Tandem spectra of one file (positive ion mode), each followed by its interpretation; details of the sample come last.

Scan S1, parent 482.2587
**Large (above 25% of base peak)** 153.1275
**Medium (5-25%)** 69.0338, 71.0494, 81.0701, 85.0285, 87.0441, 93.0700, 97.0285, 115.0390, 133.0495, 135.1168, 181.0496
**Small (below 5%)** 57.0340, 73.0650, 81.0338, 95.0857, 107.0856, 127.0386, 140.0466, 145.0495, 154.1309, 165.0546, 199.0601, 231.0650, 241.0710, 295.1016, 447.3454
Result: Ion C21H40NO11+, likely [M+NH4]+ of C21H36O11; structure open. Eluted at 2.5 min.
Candidates for C21H36O11 [M+NH4]+, with the chance of each: C=CC1(C)CCC(C(C)(C)OC2OC(COC3OCC(O)(CO)C3O)C(O)C(O)C2O)O1 0.13; CC1(C)C2CCC(O)(COC3OC(COC4OCC(O)(CO)C4O)C(O)C(O)C3O)C1C2 0.04; CC1(C)OC2(C)CCC1CC2OC1OC(COC2OCC(O)(CO)C2O)C(O)C(O)C1O 0.04; Linalool oxide D 3-[apiosyl-(1->6)-glucoside], C=CC1(C)CCC(OC2OC(COC3OCC(O)(CO)C3O)C(O)C(O)C2O)C(C)(C)O1 0.04; not listed 0.75
Assigned peaks: 69.0338: C4H5O+; 71.0494: C4H7O+; 81.0701: C6H9+; 85.0285: C4H5O2+; 87.0441: C4H7O2+; 93.0700: C7H9+; 97.0285: C5H5O2+; 115.0390: C5H7O3+; 133.0495: C5H9O4+; 135.1168: C10H15+; 153.1275: C10H17O+; 181.0496: C9H9O4+

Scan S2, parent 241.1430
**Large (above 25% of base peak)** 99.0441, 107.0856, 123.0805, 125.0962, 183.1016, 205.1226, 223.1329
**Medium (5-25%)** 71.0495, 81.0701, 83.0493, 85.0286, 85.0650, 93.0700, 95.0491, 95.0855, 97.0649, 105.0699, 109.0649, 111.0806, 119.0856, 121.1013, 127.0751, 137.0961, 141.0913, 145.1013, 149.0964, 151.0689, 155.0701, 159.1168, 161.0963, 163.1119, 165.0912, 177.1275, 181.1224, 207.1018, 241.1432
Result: Ion C13H21O4+, likely [M+H]+ of C13H20O4; structure open. Eluted at 2.5 min.
Assigned peaks: 71.0495: C4H7O+; 81.0701: C6H9+; 83.0493: C5H7O+; 85.0286: C4H5O2+; 85.0650: C5H9O+; 93.0700: C7H9+; 95.0491: C6H7O+; 95.0855: C7H11+; 97.0649: C6H9O+; 99.0441: C5H7O2+; 105.0699: C8H9+; 107.0856: C8H11+; 109.0649: C7H9O+; 111.0806: C7H11O+; 119.0856: C9H11+; 127.0751: C7H11O2+; 137.0961: C9H13O+; 141.0913: C8H13O2+; 145.1013: C11H13+ loss of C2H8O4; 149.0964: C10H13O+ loss of C3H8O3; 155.0701: C8H11O3+ loss of C5H10O; 159.1168: C12H15+ loss of CH6O4; 161.0963: C11H13O+ loss of C2H8O3; 163.1119: C11H15O+ loss of C2H6O3; 165.0912: C10H13O2+ loss of C3H8O2; 177.1275: C12H17O+ loss of CH2O2 + H2O; 181.1224: C11H17O2+ loss of C2H4O2; 183.1016: C10H15O3+ loss of C3H6O; 205.1226: C13H17O2+ loss of 2 H2O; 207.1018: C12H15O3+ loss of CH6O; 223.1329: C13H19O3+ loss of H2O; 241.1432: C13H21O4+ (precursor)

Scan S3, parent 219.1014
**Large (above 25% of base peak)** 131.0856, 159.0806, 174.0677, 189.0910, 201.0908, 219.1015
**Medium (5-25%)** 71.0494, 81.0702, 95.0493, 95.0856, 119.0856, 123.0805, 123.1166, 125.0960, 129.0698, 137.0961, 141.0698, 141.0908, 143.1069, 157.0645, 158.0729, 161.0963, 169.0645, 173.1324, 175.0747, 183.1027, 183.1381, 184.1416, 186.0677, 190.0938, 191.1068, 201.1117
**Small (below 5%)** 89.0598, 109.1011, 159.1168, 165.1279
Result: Composition C13H15O3+; not identified further. Eluted at 2.6 min.
Assigned peaks: 71.0494: C4H7O+; 81.0702: C6H9+; 95.0493: C6H7O+; 95.0856: C7H11+; 119.0856: C9H11+; 129.0698: C10H9+ loss of C3H6O3; 131.0856: C10H11+ loss of C3H4O3; 137.0961: C9H13O+ loss of C4H2O2; 141.0698: C11H9+ loss of C2H6O3; 157.0645: C11H9O+ loss of C2H6O2; 159.0806: C11H11O+ loss of C2H4O2; 161.0963: C11H13O+ loss of C2H2O2; 169.0645: C12H9O+ loss of CH6O2; 174.0677: C11H10O2+•; 175.0747: C11H11O2+ loss of C2H4O; 189.0910: C12H13O2+ loss of CH2O; 191.1068: C12H15O2+ loss of CO; 201.0908: C13H13O2+ loss of H2O; 219.1015: C13H15O3+ (precursor)

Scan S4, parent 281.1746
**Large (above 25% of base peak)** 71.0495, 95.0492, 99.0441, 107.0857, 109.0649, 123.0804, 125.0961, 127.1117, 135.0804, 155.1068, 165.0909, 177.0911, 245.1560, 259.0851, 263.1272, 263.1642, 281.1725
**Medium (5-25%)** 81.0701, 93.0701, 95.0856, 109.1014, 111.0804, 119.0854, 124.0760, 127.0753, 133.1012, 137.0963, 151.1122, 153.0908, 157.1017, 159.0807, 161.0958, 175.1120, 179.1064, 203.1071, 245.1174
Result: No annotation. Eluted at 2.6 min.

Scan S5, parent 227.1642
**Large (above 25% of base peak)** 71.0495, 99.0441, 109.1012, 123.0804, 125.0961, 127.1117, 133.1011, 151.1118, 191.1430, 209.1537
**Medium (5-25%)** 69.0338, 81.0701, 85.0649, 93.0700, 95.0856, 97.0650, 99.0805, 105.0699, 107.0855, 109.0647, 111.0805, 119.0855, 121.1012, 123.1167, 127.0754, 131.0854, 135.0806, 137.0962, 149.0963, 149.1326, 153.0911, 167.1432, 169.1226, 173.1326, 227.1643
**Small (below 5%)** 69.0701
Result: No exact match. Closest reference: 7-methylidene-10-oxo-4-propan-2-ylundec-5-enoic acid, C=C(C=CC(CCC(=O)O)C(C)C)CCC(C)=O ([M+H]+ 253.1798), shifted by -26.0157 (-C2H2). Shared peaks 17, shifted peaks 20. Ion C13H23O3+, neutral C13H22O3. The formula is firmer than the structure. Eluted at 2.6 min.
Assigned peaks: 69.0701: C5H9+; 71.0495: C4H7O+; 81.0701: C6H9+; 85.0649: C5H9O+; 93.0700: C7H9+; 95.0856: C7H11+; 97.0650: C6H9O+; 99.0441: C5H7O2+; 105.0699: C8H9+; 107.0855: C8H11+; 109.0647: C7H9O+; 109.1012: C8H13+; 111.0805: C7H11O+; 119.0855: C9H11+; 123.1167: C9H15+; 127.0754: C7H11O2+; 127.1117: C8H15O+; 131.0854: C10H11+ loss of C3H12O3; 137.0962: C9H13O+ loss of C4H10O2; 149.0963: C10H13O+ loss of C3H10O2; 149.1326: C11H17+ loss of C2H6O3; 151.1118: C10H15O+ loss of C3H8O2; 153.0911: C9H13O2+ loss of C4H10O; 167.1432: C11H19O+ loss of C2H4O2; 169.1226: C10H17O2+ loss of C3H6O; 173.1326: C13H17+ loss of 3 H2O; 191.1430: C13H19O+ loss of 2 H2O; 209.1537: C13H21O2+ loss of H2O; 227.1643: C13H23O3+ (precursor)

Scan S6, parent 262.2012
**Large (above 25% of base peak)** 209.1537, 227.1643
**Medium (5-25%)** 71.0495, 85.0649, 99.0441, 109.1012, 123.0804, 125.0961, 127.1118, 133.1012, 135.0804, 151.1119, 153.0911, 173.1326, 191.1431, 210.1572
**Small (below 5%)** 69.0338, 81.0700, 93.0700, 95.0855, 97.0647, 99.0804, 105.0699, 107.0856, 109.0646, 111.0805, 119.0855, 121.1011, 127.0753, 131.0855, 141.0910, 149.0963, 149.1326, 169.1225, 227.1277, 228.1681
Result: Ion C13H28NO4+, likely [M+NH4]+ of C13H24O4; structure open. Eluted at 2.6 min.
Candidates for C13H24O4 [M+NH4]+, with the chance of each: CC(=O)CCC(O)C1(C)CCC(C(C)(C)O)O1 0.11; not listed 0.89
Assigned peaks: 71.0495: C4H7O+; 85.0649: C5H9O+; 99.0441: C5H7O2+; 99.0804: C6H11O+; 107.0856: C8H11+; 109.1012: C8H13+; 127.1118: C8H15O+; 149.1326: C11H17+; 151.1119: C10H15O+; 173.1326: C13H17+ loss of H11NO4; 191.1431: C13H19O+ loss of H9NO3; 209.1537: C13H21O2+ loss of 2 H2O + NH3; 227.1643: C13H23O3+ loss of H2O + NH3

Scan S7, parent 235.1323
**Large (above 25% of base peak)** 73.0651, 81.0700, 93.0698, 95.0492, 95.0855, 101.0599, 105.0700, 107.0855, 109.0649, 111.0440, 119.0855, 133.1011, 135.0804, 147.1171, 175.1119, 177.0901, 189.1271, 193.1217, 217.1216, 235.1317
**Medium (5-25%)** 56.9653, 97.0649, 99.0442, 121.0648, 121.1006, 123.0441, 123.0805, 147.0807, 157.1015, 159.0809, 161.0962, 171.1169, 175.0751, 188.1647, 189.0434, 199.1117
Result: Composition C14H19O3+; not identified further. Eluted at 2.6 min.
Assigned peaks: 73.0651: C4H9O+; 81.0700: C6H9+; 93.0698: C7H9+; 95.0492: C6H7O+; 95.0855: C7H11+; 97.0649: C6H9O+; 99.0442: C5H7O2+; 101.0599: C5H9O2+; 105.0700: C8H9+; 107.0855: C8H11+; 109.0649: C7H9O+; 111.0440: C6H7O2+; 119.0855: C9H11+; 121.0648: C8H9O+; 123.0441: C7H7O2+; 147.0807: C10H11O+ loss of C4H8O2; 147.1171: C11H15+ loss of C3H4O3; 157.1015: C12H13+ loss of C2H6O3; 159.0809: C11H11O+ loss of C3H8O2; 161.0962: C11H13O+ loss of C3H6O2; 171.1169: C13H15+ loss of CH2O2 + H2O; 175.0751: C11H11O2+ loss of C3H8O; 175.1119: C12H15O+ loss of C2H4O2; 189.1271: C13H17O+ loss of CH2O2; 193.1217: C12H17O2+ loss of C2H2O; 199.1117: C14H15O+ loss of 2 H2O; 217.1216: C14H17O2+ loss of H2O; 235.1317: C14H19O3+ (precursor)

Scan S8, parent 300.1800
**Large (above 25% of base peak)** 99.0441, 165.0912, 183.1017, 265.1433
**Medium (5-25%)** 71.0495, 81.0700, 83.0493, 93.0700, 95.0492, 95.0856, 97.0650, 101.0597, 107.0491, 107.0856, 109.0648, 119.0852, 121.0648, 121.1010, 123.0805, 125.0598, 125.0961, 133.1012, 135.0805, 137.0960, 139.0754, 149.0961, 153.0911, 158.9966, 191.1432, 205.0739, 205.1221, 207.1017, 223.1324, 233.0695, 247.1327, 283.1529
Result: Ion C15H26NO5+, likely [M+NH4]+ of C15H22O5; structure open. Eluted at 2.6 min.
Assigned peaks: 71.0495: C4H7O+; 81.0700: C6H9+; 83.0493: C5H7O+; 93.0700: C7H9+; 95.0492: C6H7O+; 95.0856: C7H11+; 97.0650: C6H9O+; 99.0441: C5H7O2+; 101.0597: C5H9O2+; 107.0491: C7H7O+; 107.0856: C8H11+; 109.0648: C7H9O+; 119.0852: C9H11+; 121.0648: C8H9O+; 125.0598: C7H9O2+; 137.0960: C9H13O+; 139.0754: C8H11O2+; 149.0961: C10H13O+; 153.0911: C9H13O2+; 165.0912: C10H13O2+; 183.1017: C10H15O3+; 191.1432: C13H19O+; 205.1221: C13H17O2+ loss of C2H9NO3; 207.1017: C12H15O3+ loss of C3H11NO2; 223.1324: C13H19O3+ loss of C2H7NO2; 247.1327: C15H19O3+ loss of 2 H2O + NH3; 265.1433: C15H21O4+ loss of H2O + NH3; 283.1529: C15H23O5+ loss of NH3

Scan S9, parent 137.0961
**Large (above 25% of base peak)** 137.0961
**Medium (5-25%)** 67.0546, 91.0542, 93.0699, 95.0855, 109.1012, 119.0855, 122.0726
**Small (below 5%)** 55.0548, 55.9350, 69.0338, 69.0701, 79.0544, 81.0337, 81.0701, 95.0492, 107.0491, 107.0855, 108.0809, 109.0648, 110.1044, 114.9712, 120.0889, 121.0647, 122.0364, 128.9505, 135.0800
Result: Composition C9H13O+; not identified further. Eluted at 2.6 min.
Assigned peaks: 67.0546: C5H7+ loss of C4H6O; 69.0338: C4H5O+ loss of C5H8; 79.0544: C6H7+ loss of C3H6O; 81.0701: C6H9+ loss of C3H4O; 91.0542: C7H7+ loss of C2H6O; 93.0699: C7H9+ loss of C2H4O; 95.0492: C6H7O+ loss of C3H6; 95.0855: C7H11+ loss of C2H2O; 107.0491: C7H7O+ loss of C2H6; 109.0648: C7H9O+ loss of C2H4; 109.1012: C8H13+ loss of CO; 119.0855: C9H11+ loss of H2O; 121.0647: C8H9O+ loss of CH4; 122.0726: C8H10O+•; 137.0961: C9H13O+ (precursor)

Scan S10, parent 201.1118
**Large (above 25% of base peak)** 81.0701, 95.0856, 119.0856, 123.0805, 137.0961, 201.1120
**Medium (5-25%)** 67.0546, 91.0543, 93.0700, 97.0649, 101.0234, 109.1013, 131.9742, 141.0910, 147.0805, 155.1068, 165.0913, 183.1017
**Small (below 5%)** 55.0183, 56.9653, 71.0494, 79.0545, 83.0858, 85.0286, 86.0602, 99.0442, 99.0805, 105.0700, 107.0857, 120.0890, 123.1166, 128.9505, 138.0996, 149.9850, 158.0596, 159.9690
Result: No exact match. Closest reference: FA 12:2;O2 ([M+H]+ 229.1434), shifted by -28.0313 (-C2H4). (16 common, 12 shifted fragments) That gives C10H16O4 ([M+H]+). The scaffold is a hypothesis. Eluted at 2.6 min.
Assigned peaks: 55.0183: C3H3O+; 67.0546: C5H7+; 71.0494: C4H7O+; 79.0545: C6H7+; 81.0701: C6H9+; 83.0858: C6H11+; 85.0286: C4H5O2+; 91.0543: C7H7+; 93.0700: C7H9+; 95.0856: C7H11+; 97.0649: C6H9O+; 99.0442: C5H7O2+; 99.0805: C6H11O+; 105.0700: C8H9+ loss of C2H8O4; 107.0857: C8H11+ loss of C2H6O4; 109.1013: C8H13+ loss of C2H4O4; 119.0856: C9H11+ loss of CH6O4; 123.1166: C9H15+ loss of CH2O4; 137.0961: C9H13O+ loss of CH2O2 + H2O; 141.0910: C8H13O2+ loss of C2H4O2; 147.0805: C10H11O+ loss of 3 H2O; 155.1068: C9H15O2+ loss of CH2O2; 165.0913: C10H13O2+ loss of 2 H2O; 201.1120: C10H17O4+ (precursor)

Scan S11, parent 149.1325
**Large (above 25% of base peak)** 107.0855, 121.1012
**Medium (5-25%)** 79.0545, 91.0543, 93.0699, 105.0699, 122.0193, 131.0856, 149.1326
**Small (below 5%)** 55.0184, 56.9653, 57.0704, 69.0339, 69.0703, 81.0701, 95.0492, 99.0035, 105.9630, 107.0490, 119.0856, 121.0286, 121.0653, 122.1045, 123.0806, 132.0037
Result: Composition C11H17+; not identified further. Eluted at 2.6 min.
Assigned peaks: 79.0545: C6H7+ loss of C5H10; 91.0543: C7H7+ loss of C4H10; 93.0699: C7H9+ loss of C4H8; 105.0699: C8H9+ loss of C3H8; 107.0855: C8H11+ loss of C3H6; 149.1326: C11H17+ (precursor)

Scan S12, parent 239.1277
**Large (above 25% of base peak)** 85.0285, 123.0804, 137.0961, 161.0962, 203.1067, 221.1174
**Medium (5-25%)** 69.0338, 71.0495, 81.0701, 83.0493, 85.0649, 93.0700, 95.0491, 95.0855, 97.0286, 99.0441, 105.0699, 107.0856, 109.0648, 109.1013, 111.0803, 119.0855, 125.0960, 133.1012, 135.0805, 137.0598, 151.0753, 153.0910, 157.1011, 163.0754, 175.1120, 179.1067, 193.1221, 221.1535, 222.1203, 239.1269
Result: Ion C13H19O4+, likely [M+H]+ of C13H18O4; structure open. Eluted at 2.6 min.
Assigned peaks: 69.0338: C4H5O+; 71.0495: C4H7O+; 81.0701: C6H9+; 83.0493: C5H7O+; 85.0285: C4H5O2+; 85.0649: C5H9O+; 93.0700: C7H9+; 95.0491: C6H7O+; 95.0855: C7H11+; 97.0286: C5H5O2+; 99.0441: C5H7O2+; 105.0699: C8H9+; 107.0856: C8H11+; 109.0648: C7H9O+; 109.1013: C8H13+; 111.0803: C7H11O+; 119.0855: C9H11+; 137.0598: C8H9O2+; 137.0961: C9H13O+; 151.0753: C9H11O2+ loss of C4H8O2; 153.0910: C9H13O2+ loss of C4H6O2; 157.1011: C12H13+ loss of CH6O4; 161.0962: C11H13O+ loss of C2H6O3; 163.0754: C10H11O2+ loss of C3H8O2; 175.1120: C12H15O+ loss of CH2O2 + H2O; 179.1067: C11H15O2+ loss of C2H4O2; 193.1221: C12H17O2+ loss of CH2O2; 203.1067: C13H15O2+ loss of 2 H2O; 221.1174: C13H17O3+ loss of H2O; 239.1269: C13H19O4+ (precursor)

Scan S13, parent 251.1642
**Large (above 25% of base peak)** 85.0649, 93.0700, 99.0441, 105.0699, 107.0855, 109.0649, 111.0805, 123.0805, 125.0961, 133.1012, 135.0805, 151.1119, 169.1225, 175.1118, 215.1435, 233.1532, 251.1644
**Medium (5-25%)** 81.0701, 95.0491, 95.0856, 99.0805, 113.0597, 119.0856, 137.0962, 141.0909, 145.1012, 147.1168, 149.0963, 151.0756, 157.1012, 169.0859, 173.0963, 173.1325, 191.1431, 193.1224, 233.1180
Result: Composition C15H23O3+; not identified further. Eluted at 2.6 min.
Assigned peaks: 81.0701: C6H9+; 85.0649: C5H9O+; 93.0700: C7H9+; 95.0491: C6H7O+; 95.0856: C7H11+; 99.0441: C5H7O2+; 99.0805: C6H11O+; 105.0699: C8H9+; 107.0855: C8H11+; 109.0649: C7H9O+; 111.0805: C7H11O+; 113.0597: C6H9O2+; 119.0856: C9H11+; 137.0962: C9H13O+; 141.0909: C8H13O2+; 145.1012: C11H13+; 147.1168: C11H15+; 149.0963: C10H13O+; 151.0756: C9H11O2+; 151.1119: C10H15O+; 157.1012: C12H13+ loss of C3H10O3; 169.0859: C9H13O3+ loss of C6H10; 169.1225: C10H17O2+ loss of C5H6O; 173.0963: C12H13O+ loss of C3H10O2; 173.1325: C13H17+ loss of C2H6O3; 175.1118: C12H15O+ loss of C3H8O2; 191.1431: C13H19O+ loss of C2H4O2; 193.1224: C12H17O2+ loss of C3H6O; 215.1435: C15H19O+ loss of 2 H2O; 233.1532: C15H21O2+ loss of H2O; 251.1644: C15H23O3+ (precursor)

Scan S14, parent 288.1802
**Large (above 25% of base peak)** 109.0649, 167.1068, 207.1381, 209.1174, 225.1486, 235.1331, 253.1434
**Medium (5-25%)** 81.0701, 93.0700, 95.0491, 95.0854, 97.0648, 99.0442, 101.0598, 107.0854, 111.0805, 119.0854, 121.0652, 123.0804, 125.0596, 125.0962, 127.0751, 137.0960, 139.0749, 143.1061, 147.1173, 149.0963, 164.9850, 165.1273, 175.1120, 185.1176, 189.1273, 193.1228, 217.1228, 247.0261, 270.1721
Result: Ion C14H26NO5+, likely [M+NH4]+ of C14H22O5; structure open. Eluted at 2.6 min.
Assigned peaks: 81.0701: C6H9+; 93.0700: C7H9+; 95.0491: C6H7O+; 95.0854: C7H11+; 97.0648: C6H9O+; 99.0442: C5H7O2+; 101.0598: C5H9O2+; 107.0854: C8H11+; 109.0649: C7H9O+; 111.0805: C7H11O+; 119.0854: C9H11+; 121.0652: C8H9O+; 125.0596: C7H9O2+; 127.0751: C7H11O2+; 137.0960: C9H13O+; 139.0749: C8H11O2+; 143.1061: C8H15O2+; 147.1173: C11H15+; 149.0963: C10H13O+; 165.1273: C11H17O+; 167.1068: C10H15O2+; 175.1120: C12H15O+; 185.1176: C10H17O3+; 189.1273: C13H17O+ loss of CH9NO4; 193.1228: C12H17O2+ loss of C2H9NO3; 207.1381: C13H19O2+ loss of CH7NO3; 209.1174: C12H17O3+ loss of C2H9NO2; 217.1228: C14H17O2+ loss of H9NO3; 225.1486: C13H21O3+ loss of CH5NO2; 235.1331: C14H19O3+ loss of 2 H2O + NH3; 253.1434: C14H21O4+ loss of H2O + NH3

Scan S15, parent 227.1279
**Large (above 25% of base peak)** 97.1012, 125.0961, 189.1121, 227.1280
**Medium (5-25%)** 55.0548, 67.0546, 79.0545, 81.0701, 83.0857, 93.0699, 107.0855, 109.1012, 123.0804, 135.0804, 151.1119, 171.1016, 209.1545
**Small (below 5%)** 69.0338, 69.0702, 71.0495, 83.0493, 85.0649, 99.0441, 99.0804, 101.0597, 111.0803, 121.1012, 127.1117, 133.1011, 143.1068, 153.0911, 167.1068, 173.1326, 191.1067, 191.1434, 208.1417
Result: Composition C12H19O4+; not identified further. Eluted at 2.6 min.
Assigned peaks: 55.0548: C4H7+; 67.0546: C5H7+; 69.0338: C4H5O+; 69.0702: C5H9+; 71.0495: C4H7O+; 79.0545: C6H7+; 81.0701: C6H9+; 83.0493: C5H7O+; 83.0857: C6H11+; 85.0649: C5H9O+; 93.0699: C7H9+; 97.1012: C7H13+; 99.0441: C5H7O2+; 99.0804: C6H11O+; 101.0597: C5H9O2+; 107.0855: C8H11+; 109.1012: C8H13+; 111.0803: C7H11O+; 127.1117: C8H15O+; 143.1068: C8H15O2+ loss of C4H4O2; 151.1119: C10H15O+ loss of C2H4O3; 153.0911: C9H13O2+ loss of C3H6O2; 167.1068: C10H15O2+ loss of C2H4O2; 171.1016: C9H15O3+ loss of C3H4O; 189.1121: C9H17O4+ loss of C3H2; 191.1067: C12H15O2+ loss of 2 H2O; 227.1280: C12H19O4+ (precursor)

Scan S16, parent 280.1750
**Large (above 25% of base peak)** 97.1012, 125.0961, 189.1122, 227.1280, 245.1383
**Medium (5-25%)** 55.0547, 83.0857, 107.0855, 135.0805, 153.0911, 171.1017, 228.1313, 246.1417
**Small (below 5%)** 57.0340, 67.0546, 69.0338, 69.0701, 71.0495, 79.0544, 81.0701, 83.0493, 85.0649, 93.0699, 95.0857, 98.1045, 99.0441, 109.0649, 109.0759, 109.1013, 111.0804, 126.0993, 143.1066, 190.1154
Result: Ion C12H26NO6+, likely [M+NH4]+ of C12H22O6; structure open. Eluted at 2.6 min.
Assigned peaks: 55.0547: C4H7+; 67.0546: C5H7+; 83.0857: C6H11+; 97.1012: C7H13+; 107.0855: C8H11+; 153.0911: C9H13O2+; 171.1017: C9H15O3+; 189.1122: C9H17O4+ loss of C3H9NO2; 227.1280: C12H19O4+ loss of 2 H2O + NH3; 245.1383: C12H21O5+ loss of H2O + NH3

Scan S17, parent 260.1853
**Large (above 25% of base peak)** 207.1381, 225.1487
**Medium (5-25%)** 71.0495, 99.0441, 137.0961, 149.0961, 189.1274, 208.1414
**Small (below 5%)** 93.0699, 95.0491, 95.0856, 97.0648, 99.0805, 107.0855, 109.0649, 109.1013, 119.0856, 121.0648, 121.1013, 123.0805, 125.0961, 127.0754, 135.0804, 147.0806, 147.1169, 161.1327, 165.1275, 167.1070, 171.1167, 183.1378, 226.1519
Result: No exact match. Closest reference: a known compound, CC(C)(O)C1CC=C(CCO)C(O)C1 ([M+NH4]+ 218.1751), shifted by +42.0106 (+C2H2O). 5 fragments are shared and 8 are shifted. Ion C13H26NO4+, neutral C13H22O4. The formula is firmer than the structure. Eluted at 2.7 min.
Assigned peaks: 93.0699: C7H9+; 95.0491: C6H7O+; 95.0856: C7H11+; 97.0648: C6H9O+; 107.0855: C8H11+; 109.0649: C7H9O+; 119.0856: C9H11+; 121.0648: C8H9O+; 137.0961: C9H13O+; 147.0806: C10H11O+; 147.1169: C11H15+; 149.0961: C10H13O+; 165.1275: C11H17O+ loss of C2H9NO3; 167.1070: C10H15O2+ loss of C3H11NO2; 183.1378: C11H19O2+ loss of C2H7NO2; 189.1274: C13H17O+ loss of H9NO3; 207.1381: C13H19O2+ loss of 2 H2O + NH3; 225.1487: C13H21O3+ loss of H2O + NH3

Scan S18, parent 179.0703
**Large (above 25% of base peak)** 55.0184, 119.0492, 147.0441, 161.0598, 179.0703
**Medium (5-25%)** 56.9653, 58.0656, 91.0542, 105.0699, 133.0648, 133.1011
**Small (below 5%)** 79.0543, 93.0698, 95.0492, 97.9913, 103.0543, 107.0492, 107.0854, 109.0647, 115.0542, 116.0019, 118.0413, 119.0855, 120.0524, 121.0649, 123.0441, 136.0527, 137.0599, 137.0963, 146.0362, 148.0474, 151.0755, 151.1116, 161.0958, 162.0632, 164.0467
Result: [M+H]+ of Coniferyl aldehyde (C10H10O3); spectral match. c1(O)ccc(C=CC=O)cc1OC. Class: Benzenoids > Phenols. Eluted at 2.7 min.
Assigned peaks: 55.0184: C3H3O+; 79.0543: C6H7+; 91.0542: C7H7+ benzyl/tropylium; 93.0698: C7H9+ loss of C3H2O3; 95.0492: C6H7O+ loss of C4H4O2; 103.0543: C8H7+ loss of C2H4O3; 105.0699: C8H9+ loss of C2H2O3; 107.0492: C7H7O+ loss of C3H4O2; 109.0647: C7H9O+ loss of C3H2O2; 115.0542: C9H7+ loss of CH2O2 + H2O; 119.0492: C8H7O+ loss of C2H4O2; 121.0649: C8H9O+ loss of C2H2O2; 123.0441: C7H7O2+ (*c1ccc(O)c(OC)c1); 133.0648: C9H9O+ loss of CH2O2; 137.0599: C8H9O2+ loss of C2H2O; 147.0441: C9H7O2+ coumaroyl acylium; 151.0755: C9H11O2+ loss of CO; 161.0598: C10H9O2+ loss of H2O; 179.0703: C10H11O3+ (precursor)

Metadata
Source: Homo sapiens
MS platform: Q Exactive
Sample: clinical group: healthy; method: C18 positive ESI, Q Exactive; extract: ethanol-water (9:1); material: oral cavity
Study: Amerindians UrbanizationGradient
